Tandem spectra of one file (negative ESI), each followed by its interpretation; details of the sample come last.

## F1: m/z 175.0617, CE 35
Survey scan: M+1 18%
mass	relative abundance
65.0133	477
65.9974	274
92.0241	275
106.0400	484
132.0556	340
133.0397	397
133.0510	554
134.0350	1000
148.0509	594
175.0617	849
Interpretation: Fragments: 148.0509 C7H6N3O-, 134.0350 C6H4N3O-, 133.0510 C6H5N4-. The ion is C8H7N4O-. It comes off at 10 s.

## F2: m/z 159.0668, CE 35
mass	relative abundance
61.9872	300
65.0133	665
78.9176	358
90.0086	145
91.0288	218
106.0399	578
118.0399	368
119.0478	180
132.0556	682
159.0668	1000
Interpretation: Fragments: 132.0556 C7H6N3-, 106.0399 C5H4N3-, 65.0133 C3HN2-. The ion is C8H7N4-. It comes off at 22 s.

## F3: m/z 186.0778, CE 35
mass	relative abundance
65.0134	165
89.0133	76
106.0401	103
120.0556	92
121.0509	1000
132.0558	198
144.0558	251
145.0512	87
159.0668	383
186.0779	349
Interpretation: Fragment formulas: 159.0668 C8H7N4-, 144.0558 C8H6N3-, 132.0558 C7H6N3-, 121.0509 C5H5N4-. Likely formula C9H9N5 ([M-H]-, ion C9H8N5-). It comes off at 24 s.

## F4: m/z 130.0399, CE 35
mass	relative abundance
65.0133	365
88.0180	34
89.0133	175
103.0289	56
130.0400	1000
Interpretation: Likely formula C7H5N3 ([M-H]-, ion C7H4N3-). It comes off at 29 s.
Candidates for C7H5N3 [M-H]-, with the chance of each: 2-methylprop-1-ene-1,1,3-tricarbonitrile, CC(CC#N)=C(C#N)C#N: 0.26; 2-(1,3-dihydropyrrol-2-ylidene)propanedinitrile, N#CC(C#N)=C1CC=CN1: 0.04; Cc1[nH]c(C#N)cc1C#N (in silico): 0.03; (4-iminocyclohexa-2,5-dien-1-ylidene)cyanamide, N#CN=C1C=CC(=N)C=C1: 0.03; other: 0.64

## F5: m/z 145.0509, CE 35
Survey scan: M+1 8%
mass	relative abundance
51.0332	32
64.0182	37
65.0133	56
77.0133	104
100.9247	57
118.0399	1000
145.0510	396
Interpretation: Assigned ions: 118.0399 C6H4N3-, 77.0133 C4HN2-, 65.0133 C3HN2-. Likely formula C7H6N4 ([M-H]-, ion C7H5N4-). It comes off at 30 s.

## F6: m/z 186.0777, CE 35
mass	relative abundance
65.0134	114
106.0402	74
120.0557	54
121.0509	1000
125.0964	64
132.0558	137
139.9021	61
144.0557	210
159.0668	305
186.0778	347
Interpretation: Main product ions: 159.0668 C8H7N4-, 144.0557 C8H6N3-, 132.0558 C7H6N3-, 121.0509 C5H5N4-, 106.0402 C5H4N3-, 65.0134 C3HN2-. Likely formula C9H9N5 ([M-H]-, ion C9H8N5-). It comes off at 35 s.

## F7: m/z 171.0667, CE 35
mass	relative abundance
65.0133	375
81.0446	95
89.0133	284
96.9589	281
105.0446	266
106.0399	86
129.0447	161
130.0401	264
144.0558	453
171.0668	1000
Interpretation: The ion is C9H7N4-. Possibly formed in the source. It comes off at 41 s.

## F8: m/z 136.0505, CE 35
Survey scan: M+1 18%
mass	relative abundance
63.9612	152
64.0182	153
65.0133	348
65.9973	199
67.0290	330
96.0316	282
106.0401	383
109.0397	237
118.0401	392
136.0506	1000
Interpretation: Fragment formulas: 118.0401 C6H4N3-, 106.0401 C5H4N3-. Level 4: C6H7N3O | [M-H]-. It comes off at 46 s.

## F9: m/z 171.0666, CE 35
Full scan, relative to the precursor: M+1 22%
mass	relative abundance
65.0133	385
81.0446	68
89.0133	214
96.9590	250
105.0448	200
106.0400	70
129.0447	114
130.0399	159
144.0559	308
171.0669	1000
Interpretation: The ion is C9H7N4-. Possibly formed in the source. It comes off at 56 s.

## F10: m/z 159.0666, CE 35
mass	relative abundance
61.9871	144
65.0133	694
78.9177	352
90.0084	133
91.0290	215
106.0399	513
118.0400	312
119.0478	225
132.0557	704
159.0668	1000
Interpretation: Main product ions: 132.0557 C7H6N3-, 118.0400 C6H4N3-, 106.0399 C5H4N3-, 91.0290 C5H3N2-, 90.0084 C4N3-, 65.0133 C3HN2-. The ion is C8H7N4-. It comes off at 61 s.

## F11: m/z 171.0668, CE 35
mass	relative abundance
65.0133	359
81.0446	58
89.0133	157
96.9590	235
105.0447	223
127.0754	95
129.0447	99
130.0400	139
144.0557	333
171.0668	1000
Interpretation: The ion is C9H7N4-. Possibly formed in the source. It comes off at 68 s.

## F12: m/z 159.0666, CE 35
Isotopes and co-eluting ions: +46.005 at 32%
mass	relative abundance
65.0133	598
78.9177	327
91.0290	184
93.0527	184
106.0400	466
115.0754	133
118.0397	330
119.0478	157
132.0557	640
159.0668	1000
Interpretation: Assigned ions: 132.0557 C7H6N3-, 118.0397 C6H4N3-, 106.0400 C5H4N3-, 65.0133 C3HN2-. The ion is C8H7N4-. It comes off at 73 s.

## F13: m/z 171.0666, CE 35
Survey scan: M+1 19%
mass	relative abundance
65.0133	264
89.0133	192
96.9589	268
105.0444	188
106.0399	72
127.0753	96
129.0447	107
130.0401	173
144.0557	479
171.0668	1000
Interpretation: The ion is C9H7N4-. Possibly formed in the source. It comes off at 80 s.

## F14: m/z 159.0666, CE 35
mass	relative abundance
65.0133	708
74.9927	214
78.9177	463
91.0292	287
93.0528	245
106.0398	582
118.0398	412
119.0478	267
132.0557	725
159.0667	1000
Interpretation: Main product ions: 132.0557 C7H6N3-, 106.0398 C5H4N3-, 65.0133 C3HN2-. The ion is C8H7N4-. It comes off at 84 s.

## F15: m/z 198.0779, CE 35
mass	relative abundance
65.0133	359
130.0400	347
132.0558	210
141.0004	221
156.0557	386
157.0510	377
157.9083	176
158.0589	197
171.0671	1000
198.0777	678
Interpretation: Main product ions: 171.0671 C9H7N4-, 157.0510 C8H5N4-, 156.0557 C9H6N3-. Likely formula C10H9N5 ([M-H]-, ion C10H8N5-). It comes off at 85 s.

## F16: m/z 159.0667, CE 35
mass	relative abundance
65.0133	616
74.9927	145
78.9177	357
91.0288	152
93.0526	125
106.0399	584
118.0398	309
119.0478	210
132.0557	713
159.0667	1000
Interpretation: Assigned ions: 132.0557 C7H6N3-, 106.0399 C5H4N3-, 65.0133 C3HN2-. The ion is C8H7N4-. It comes off at 97 s.

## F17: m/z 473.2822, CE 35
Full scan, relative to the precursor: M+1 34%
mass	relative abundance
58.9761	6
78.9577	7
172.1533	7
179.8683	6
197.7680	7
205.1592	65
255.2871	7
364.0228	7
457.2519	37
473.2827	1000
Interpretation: No confident match or formula. It comes off at 110 s.

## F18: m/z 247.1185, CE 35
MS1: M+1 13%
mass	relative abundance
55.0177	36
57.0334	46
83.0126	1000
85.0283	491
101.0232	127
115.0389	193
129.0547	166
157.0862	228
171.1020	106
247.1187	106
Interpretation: Fragments: 157.0862 C8H13O3-, 85.0283 C4H5O2-, 83.0126 C4H3O2-. The ion is C11H19O6-. It comes off at 116 s.

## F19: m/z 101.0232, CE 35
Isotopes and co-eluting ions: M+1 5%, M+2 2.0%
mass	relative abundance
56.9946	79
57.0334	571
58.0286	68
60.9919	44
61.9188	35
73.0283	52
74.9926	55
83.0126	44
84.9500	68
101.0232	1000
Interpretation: Main product ions: 73.0283 C3H5O2-, 60.9919 CHO3-, 57.0334 C3H5O-. The ion is C4H5O3-. It comes off at 119 s.

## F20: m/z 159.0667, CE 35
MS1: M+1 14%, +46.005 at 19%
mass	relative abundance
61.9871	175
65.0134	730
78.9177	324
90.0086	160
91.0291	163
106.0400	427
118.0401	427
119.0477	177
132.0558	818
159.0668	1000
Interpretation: Main product ions: 132.0558 C7H6N3-, 65.0134 C3HN2-. The ion is C8H7N4-. It comes off at 123 s.

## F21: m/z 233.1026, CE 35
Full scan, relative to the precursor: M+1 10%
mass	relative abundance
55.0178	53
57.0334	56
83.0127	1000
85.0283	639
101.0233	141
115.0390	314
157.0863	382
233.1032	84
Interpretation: Fragment formulas: 85.0283 C4H5O2-, 83.0127 C4H3O2-. The ion is C10H17O6-. It comes off at 129 s.

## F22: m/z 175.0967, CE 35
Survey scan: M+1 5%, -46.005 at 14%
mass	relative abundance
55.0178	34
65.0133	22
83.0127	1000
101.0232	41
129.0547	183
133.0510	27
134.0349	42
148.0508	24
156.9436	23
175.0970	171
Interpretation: Peaks explained: 129.0547 C6H9O3-, 83.0127 C4H3O2-. The ion is C8H15O4-. It comes off at 142 s.

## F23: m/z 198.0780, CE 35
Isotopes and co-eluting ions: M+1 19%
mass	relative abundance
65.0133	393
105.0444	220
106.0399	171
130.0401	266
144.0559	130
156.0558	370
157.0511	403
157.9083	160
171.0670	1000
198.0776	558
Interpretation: Main product ions: 171.0670 C9H7N4-, 157.0511 C8H5N4-, 156.0558 C9H6N3-, 130.0401 C7H4N3-, 105.0444 C6H5N2-, 65.0133 C3HN2-. Likely formula C10H9N5 ([M-H]-, ion C10H8N5-). It comes off at 158 s.

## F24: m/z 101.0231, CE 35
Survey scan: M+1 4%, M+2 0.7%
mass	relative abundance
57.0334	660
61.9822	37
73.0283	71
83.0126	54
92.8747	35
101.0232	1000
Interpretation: Peaks explained: 83.0126 C4H3O2-, 73.0283 C3H5O2-, 57.0334 C3H5O-. The ion is C4H5O3-. It comes off at 165 s.

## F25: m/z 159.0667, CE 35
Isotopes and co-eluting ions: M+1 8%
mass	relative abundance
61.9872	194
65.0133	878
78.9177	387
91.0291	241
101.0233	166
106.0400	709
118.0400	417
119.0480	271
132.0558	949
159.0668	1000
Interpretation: Fragments: 132.0558 C7H6N3-, 106.0400 C5H4N3-, 65.0133 C3HN2-. The ion is C8H7N4-. It comes off at 171 s.

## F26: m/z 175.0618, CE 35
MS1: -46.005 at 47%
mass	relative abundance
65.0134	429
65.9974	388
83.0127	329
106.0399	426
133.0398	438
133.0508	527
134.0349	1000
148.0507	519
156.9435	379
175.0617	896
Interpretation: Assigned ions: 134.0349 C6H4N3O-, 133.0508 C6H5N4-. The ion is C8H7N4O-. It comes off at 172 s.

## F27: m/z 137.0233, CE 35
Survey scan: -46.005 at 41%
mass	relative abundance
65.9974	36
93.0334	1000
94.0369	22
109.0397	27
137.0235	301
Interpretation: The ion is C7H5O3-. It comes off at 173 s.

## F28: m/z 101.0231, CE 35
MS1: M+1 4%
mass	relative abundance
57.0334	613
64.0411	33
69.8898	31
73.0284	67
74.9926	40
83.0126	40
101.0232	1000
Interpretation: Fragments: 83.0126 C4H3O2-, 73.0284 C3H5O2-, 57.0334 C3H5O-. The ion is C4H5O3-. It comes off at 179 s.

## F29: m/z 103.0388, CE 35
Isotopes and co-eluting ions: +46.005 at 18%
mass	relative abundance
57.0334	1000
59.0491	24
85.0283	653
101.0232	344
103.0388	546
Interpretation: Assigned ions: 85.0283 C4H5O2-, 57.0334 C3H5O-. The ion is C4H7O3-. It comes off at 180 s.

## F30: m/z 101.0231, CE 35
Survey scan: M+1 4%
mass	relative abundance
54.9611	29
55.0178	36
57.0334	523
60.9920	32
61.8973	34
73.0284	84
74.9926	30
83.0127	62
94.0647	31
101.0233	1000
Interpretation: Fragment formulas: 83.0127 C4H3O2-, 73.0284 C3H5O2-, 57.0334 C3H5O-, 55.0178 C3H3O-. The ion is C4H5O3-. It comes off at 191 s.

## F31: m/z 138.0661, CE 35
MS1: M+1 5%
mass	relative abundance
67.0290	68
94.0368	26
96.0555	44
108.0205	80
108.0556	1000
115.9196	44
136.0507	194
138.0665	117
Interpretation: Fragments: 108.0556 C5H6N3-, 108.0205 C4H2N3O-, 96.0555 C4H6N3-, 67.0290 C3H3N2-. Likely formula C6H9N3O ([M-H]-, ion C6H8N3O-). It comes off at 196 s.
Candidates for C6H9N3O [M-H]-, with the chance of each: 4-Amino-5-hydroxymethyl-2-methylpyrimidine, Cc1ncc(CO)c(=N)[nH]1: 0.30; other: 0.70

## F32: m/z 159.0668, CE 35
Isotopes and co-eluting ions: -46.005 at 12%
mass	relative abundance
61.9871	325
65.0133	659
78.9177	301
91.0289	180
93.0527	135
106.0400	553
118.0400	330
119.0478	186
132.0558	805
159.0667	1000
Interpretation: Main product ions: 132.0558 C7H6N3-, 65.0133 C3HN2-. The ion is C8H7N4-. It comes off at 197 s.

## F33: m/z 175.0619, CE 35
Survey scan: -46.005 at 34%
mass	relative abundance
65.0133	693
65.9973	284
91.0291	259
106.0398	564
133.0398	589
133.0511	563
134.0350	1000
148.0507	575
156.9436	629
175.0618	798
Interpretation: Peaks explained: 148.0507 C7H6N3O-, 134.0350 C6H4N3O-, 133.0511 C6H5N4-, 133.0398 C7H5N2O-, 106.0398 C5H4N3-, 65.0133 C3HN2-. The ion is C8H7N4O-. It comes off at 198 s.

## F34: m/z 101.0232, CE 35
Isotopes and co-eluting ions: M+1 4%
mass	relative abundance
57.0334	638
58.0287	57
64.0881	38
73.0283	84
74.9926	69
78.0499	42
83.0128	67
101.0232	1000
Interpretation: Peaks explained: 83.0128 C4H3O2-, 73.0283 C3H5O2-, 57.0334 C3H5O-. The ion is C4H5O3-. It comes off at 202 s.

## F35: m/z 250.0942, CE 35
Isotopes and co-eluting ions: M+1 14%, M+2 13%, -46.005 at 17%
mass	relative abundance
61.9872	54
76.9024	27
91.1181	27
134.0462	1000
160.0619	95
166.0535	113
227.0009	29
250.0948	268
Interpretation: Fragments: 160.0619 C7H6N5-, 134.0462 C5H4N5-. The ion is C10H12N5O3-. It comes off at 208 s.

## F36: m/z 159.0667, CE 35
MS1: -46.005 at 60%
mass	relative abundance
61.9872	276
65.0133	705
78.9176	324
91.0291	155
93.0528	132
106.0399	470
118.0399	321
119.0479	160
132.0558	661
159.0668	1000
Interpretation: Assigned ions: 132.0558 C7H6N3-, 118.0399 C6H4N3-, 106.0399 C5H4N3-, 91.0291 C5H3N2-, 65.0133 C3HN2-. The ion is C8H7N4-. It comes off at 208 s.

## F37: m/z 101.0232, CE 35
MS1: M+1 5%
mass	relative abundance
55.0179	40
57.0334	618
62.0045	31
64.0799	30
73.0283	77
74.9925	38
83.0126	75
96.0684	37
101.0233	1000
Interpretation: Main product ions: 73.0283 C3H5O2-, 57.0334 C3H5O-. The ion is C4H5O3-. It comes off at 215 s.

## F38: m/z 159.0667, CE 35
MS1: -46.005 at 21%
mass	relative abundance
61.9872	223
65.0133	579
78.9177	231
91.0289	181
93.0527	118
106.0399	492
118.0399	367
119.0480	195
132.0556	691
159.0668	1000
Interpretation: Assigned ions: 132.0556 C7H6N3-, 118.0399 C6H4N3-, 106.0399 C5H4N3-, 65.0133 C3HN2-. The ion is C8H7N4-. It comes off at 220 s.

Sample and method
Mass spectrometer: Q Exactive
Preparation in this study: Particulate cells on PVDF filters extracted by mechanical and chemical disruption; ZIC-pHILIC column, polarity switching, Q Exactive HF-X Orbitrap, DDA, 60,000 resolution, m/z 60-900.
Sample: run type: standard; material: standard mix of compounds in water; method: HILIC negative mode DDA; sample source: Standards; chromatography: HILIC; SeQuant ZIC- pHILIC (150 x 2.1mm,5um)
Study: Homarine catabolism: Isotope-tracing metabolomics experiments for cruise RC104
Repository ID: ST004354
